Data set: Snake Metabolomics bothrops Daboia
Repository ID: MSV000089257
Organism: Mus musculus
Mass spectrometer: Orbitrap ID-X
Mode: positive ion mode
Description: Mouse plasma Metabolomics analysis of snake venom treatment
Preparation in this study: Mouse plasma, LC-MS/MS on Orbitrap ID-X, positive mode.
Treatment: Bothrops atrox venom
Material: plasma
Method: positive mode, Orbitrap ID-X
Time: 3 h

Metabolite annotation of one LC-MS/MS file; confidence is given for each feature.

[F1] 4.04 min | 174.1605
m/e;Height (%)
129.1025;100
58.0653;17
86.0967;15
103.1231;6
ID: Ion formula C8H20N3O+; adduct and structure open.
Assigned peaks: 58.0653 C3H8N+ | 86.0967 C5H12N+ | 103.1231 C5H15N2+ | 129.1025 C6H13N2O+
Candidates for C8H19N3O [M+H]+, with the chance of each: 1-[3-(dimethylamino)propyl]-3-ethylurea, CCNC(=O)NCCCN(C)C, p=0.30 | 3-[3-(dimethylamino)propyl]-1,1-dimethylurea, CN(C)CCCNC(=O)N(C)C, p=0.03 | something else, p=0.67

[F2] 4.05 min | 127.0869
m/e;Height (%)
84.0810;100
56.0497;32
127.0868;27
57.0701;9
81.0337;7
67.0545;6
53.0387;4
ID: Ion C6H11N2O+, likely [M+H]+ of C6H10N2O; structure open.
Assigned peaks: 53.0387 C4H5+ | 56.0497 C3H6N+ | 57.0701 C4H9+ | 67.0545 C5H7+ | 81.0337 C5H5O+ | 84.0810 C5H10N+ | 127.0868 C6H11N2O+ (precursor)
Candidates for C6H10N2O [M+H]+, with the chance of each: C=CC1NC(=O)NC1C (in silico), p=0.14 | 4-ethyl-5,6-dihydro-1H-pyrimidin-2-one, CCC1=NC(=O)NCC1, p=0.10 | 5-ethyl-3,4-dihydro-1H-pyrimidin-2-one, CCC1=CNC(=O)NC1, p=0.06 | 5-ethyl-4-methyl-1,3-oxazol-2-amine, CCc1oc(N)nc1C, p=0.04 | 4-ethyl-5-methyl-1,3-oxazol-2-amine, CCc1nc(N)oc1C, p=0.04 | something else, p=0.62

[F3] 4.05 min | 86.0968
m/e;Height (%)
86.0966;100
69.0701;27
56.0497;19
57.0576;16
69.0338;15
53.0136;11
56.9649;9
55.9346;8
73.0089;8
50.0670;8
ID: Ion C5H12N+, likely [M+H]+ of C5H11N; structure open.
Assigned peaks: 56.0497 C3H6N+ | 69.0701 C5H9+ | 86.0966 C5H12N+ (precursor)
Candidates for C5H11N [M+H]+, with the chance of each: Piperidine, C1CCNCC1, p=0.22 | Cyclopentylamine, NC1CCCC1, p=0.05 | pentan-2-imine, CCCC(C)=N, p=0.03 | something else, p=0.70

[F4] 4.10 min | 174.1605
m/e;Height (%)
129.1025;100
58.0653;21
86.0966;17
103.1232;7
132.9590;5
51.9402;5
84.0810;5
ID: Ion formula C8H20N3O+; adduct and structure open.
Assigned peaks: 58.0653 C3H8N+ | 84.0810 C5H10N+ | 86.0966 C5H12N+ | 103.1232 C5H15N2+ | 129.1025 C6H13N2O+
Candidates for C8H19N3O [M+H]+, with the chance of each: 1-[3-(dimethylamino)propyl]-3-ethylurea, CCNC(=O)NCCCN(C)C, p=0.30 | 3-[3-(dimethylamino)propyl]-1,1-dimethylurea, CN(C)CCCNC(=O)N(C)C, p=0.03 | something else, p=0.67

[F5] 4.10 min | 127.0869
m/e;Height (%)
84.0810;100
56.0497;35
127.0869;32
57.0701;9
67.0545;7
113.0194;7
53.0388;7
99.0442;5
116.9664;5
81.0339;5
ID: Ion formula C6H11N2O+; adduct and structure open. Possibly formed in the source.
Assigned peaks: 53.0388 C4H5+ | 56.0497 C3H6N+ | 57.0701 C4H9+ | 67.0545 C5H7+ | 81.0339 C5H5O+ | 84.0810 C5H10N+ | 127.0869 C6H11N2O+ (precursor)

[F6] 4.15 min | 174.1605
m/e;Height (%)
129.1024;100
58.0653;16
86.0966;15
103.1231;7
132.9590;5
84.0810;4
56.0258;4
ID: Ion formula C8H20N3O+; adduct and structure open.
Assigned peaks: 58.0653 C3H8N+ | 84.0810 C5H10N+ | 86.0966 C5H12N+ | 103.1231 C5H15N2+ | 129.1024 C6H13N2O+
Candidates for C8H19N3O [M+H]+, with the chance of each: 1-[3-(dimethylamino)propyl]-3-ethylurea, CCNC(=O)NCCCN(C)C, p=0.30 | 3-[3-(dimethylamino)propyl]-1,1-dimethylurea, CN(C)CCCNC(=O)N(C)C, p=0.03 | something else, p=0.67

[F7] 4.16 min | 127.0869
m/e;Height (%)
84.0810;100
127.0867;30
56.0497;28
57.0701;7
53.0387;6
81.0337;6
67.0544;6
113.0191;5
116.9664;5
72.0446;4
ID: Ion formula C6H11N2O+; adduct and structure open. Possibly formed in the source.
Assigned peaks: 53.0387 C4H5+ | 56.0497 C3H6N+ | 57.0701 C4H9+ | 67.0544 C5H7+ | 72.0446 C3H6NO+ | 81.0337 C5H5O+ | 84.0810 C5H10N+ | 127.0867 C6H11N2O+ (precursor)

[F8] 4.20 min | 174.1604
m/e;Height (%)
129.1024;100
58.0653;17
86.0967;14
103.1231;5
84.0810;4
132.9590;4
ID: Ion formula C8H20N3O+; adduct and structure open.
Assigned peaks: 58.0653 C3H8N+ | 84.0810 C5H10N+ | 86.0967 C5H12N+ | 103.1231 C5H15N2+ | 129.1024 C6H13N2O+
Candidates for C8H19N3O [M+H]+, with the chance of each: 1-[3-(dimethylamino)propyl]-3-ethylurea, CCNC(=O)NCCCN(C)C, p=0.30 | 3-[3-(dimethylamino)propyl]-1,1-dimethylurea, CN(C)CCCNC(=O)N(C)C, p=0.03 | something else, p=0.67
